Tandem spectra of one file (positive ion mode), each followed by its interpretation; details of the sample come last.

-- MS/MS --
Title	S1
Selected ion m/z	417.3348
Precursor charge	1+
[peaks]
122.105 <8>
135.115 <14> C10H15+
137.059 <93> C8H9O2+
173.133 <10> C13H17+
177.088 <9>
207.101 <20> C12H15O3+
215.179 <10> C16H23+
241.179 <10> C14H25O3+
253.195 <19>
271.207 <32>
272.205 <9>
339.148 <8>
352.280 <7>
379.301 <7>
397.310 <12>
399.316 <14>
415.316 <60>
417.337 <100> precursor
Result: Composition C27H45O3+; not identified further. Eluted at 391 s.

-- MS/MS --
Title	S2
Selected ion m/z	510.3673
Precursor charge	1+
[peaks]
135.115 <6> C10H15+
142.026 <100> C2H9NO4P+
143.027 <4>
147.117 <14> C11H15+
161.131 <12> C12H17+
175.147 <6> C13H19+
215.179 <4> C16H23+
243.209 <4> C18H27+
369.352 <49> C27H45+
370.355 <18>
510.368 <4> precursor
Result: C29H52NO4P, [M+H]+: CC(C)CCCC(C)C1CCC2C3CC=C4CC(OP(=O)(O)OCCN)CCC4(C)C3CCC12C or an isomer (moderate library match). Eluted at 420 s.

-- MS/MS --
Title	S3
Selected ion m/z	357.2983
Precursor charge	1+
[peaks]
81.069 <12> C6H9+
93.070 <9> C7H9+
95.085 <24> C7H11+
97.065 <10> C6H9O+
107.085 <9> C8H11+
109.105 <13>
137.138 <8>
205.193 <16>
247.242 <28> C18H31+
265.252 <100> C18H33O+
266.260 <19>
283.272 <13>
310.308 <25>
322.315 <9>
339.282 <29>
340.296 <10>
355.237 <9>
355.301 <11>
Result: Composition C21H41O4+; not identified further. Eluted at 431 s.

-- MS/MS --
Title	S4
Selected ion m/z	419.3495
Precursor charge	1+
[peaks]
81.071 <9>
83.085 <8> C6H11+
85.100 <9> C6H13+
115.071 <9>
137.059 <100> C8H9O2+
150.066 <9>
161.136 <13>
162.060 <14>
163.076 <31>
177.090 <89> C11H13O2+
178.094 <15>
191.106 <71> C12H15O2+
264.072 <10>
273.220 <17> C19H29O+
401.338 <19> C27H45O2+
417.267 <11>
417.342 <29>
419.347 <53> precursor
Result: Composition C27H47O3+; not identified further. Eluted at 460 s.
Possible structures for C27H46O3 [M+H]+ (probability): Cc1cc(O)cc2c1OC(C)(CCCC(C)CCCC(C)CCCC(C)CO)CC2: 0.14; Cc1cc(O)cc2c1OC(C)(CCCC(C)CCCC(C)(O)CCCC(C)C)CC2 (in silico): 0.03; something else: 0.83

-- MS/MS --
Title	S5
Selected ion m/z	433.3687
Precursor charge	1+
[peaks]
123.081 <4> C8H11O+
151.075 <100> C9H11O2+
152.078 <6>
177.086 <4>
191.105 <15> C12H15O2+
205.122 <4> C13H17O2+
433.364 <7> precursor
Result: C28H49O3+; most likely C28H48O3 as [M+H]+. No structure assigned. Eluted at 475 s.
Possible structures for C28H48O3 [M+H]+ (probability): 13'-Hydroxy-gamma-tocopherol, Cc1c(O)cc2c(c1C)OC(C)(CCCC(C)CCCC(C)CCCC(C)CO)CC2: 0.30; Cc1cc(O)c(C)c2c1OC(C)(CCCC(C)CCCC(C)CCCC(C)CO)CC2 (in silico): 0.04; something else: 0.66

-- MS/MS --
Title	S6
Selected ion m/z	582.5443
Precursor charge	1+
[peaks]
135.112 <4>
252.270 <19>
253.268 <5>
264.268 <100> C18H34N+
265.271 <14>
266.281 <6> C18H36N+
282.277 <20> C18H36NO+
546.525 <4> C36H68NO2+
547.536 <4>
564.536 <44> C36H70NO3+
565.536 <16>
Result: C36H72NO4+; most likely C36H71NO4 as [M+H]+. No structure assigned. Class: Sphingolipids. Eluted at 527 s.

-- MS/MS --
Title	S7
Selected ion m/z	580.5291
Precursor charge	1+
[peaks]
252.268 <16> C17H34N+
255.231 <9> C16H31O2+
264.268 <100> C18H34N+
265.271 <15>
281.254 <4>
282.279 <16> C18H36NO+
340.288 <5>
532.515 <5>
533.518 <4>
544.505 <11> C36H66NO2+
562.520 <86> C36H68NO3+
563.519 <35>
564.520 <6>
578.484 <5>
578.514 <6>
Result: C36H70NO4+; most likely C36H69NO4 as [M+H]+. No structure assigned. Class: Sphingolipids. Eluted at 533 s.

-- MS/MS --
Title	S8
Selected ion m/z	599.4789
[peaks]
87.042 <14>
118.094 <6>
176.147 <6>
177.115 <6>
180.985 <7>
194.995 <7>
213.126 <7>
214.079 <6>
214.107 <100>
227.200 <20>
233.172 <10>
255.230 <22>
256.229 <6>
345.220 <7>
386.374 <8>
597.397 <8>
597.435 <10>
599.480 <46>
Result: Not annotated. Eluted at 541 s.

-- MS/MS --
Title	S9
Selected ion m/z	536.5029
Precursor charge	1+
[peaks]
81.069 <10> C6H9+
236.236 <8> C16H30N+
250.249 <6>
256.240 <13>
262.252 <98> C18H32N+
263.251 <21>
264.267 <45> C18H34N+
265.270 <8>
280.263 <15> C18H34NO+
282.278 <32> C18H36NO+
283.280 <9>
371.128 <6>
488.480 <7> C33H62NO+
500.482 <11> C34H62NO+
518.493 <100> C34H64NO2+
519.496 <20>
534.419 <10>
534.563 <14>
Result: Fragments are those of a ceramide. Mass fits Cer 34:2;O2, C34H65NO3, as [M+H]+. Eluted at 564 s.

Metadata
Sample origin: Homo sapiens
Mass spectrometer: maXis
Study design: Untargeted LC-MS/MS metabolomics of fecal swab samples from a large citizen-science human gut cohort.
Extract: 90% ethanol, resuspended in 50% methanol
Material: feces
Clinical group: unhealthy (not otherwise specified)
Project: AmericanGut3K dataset
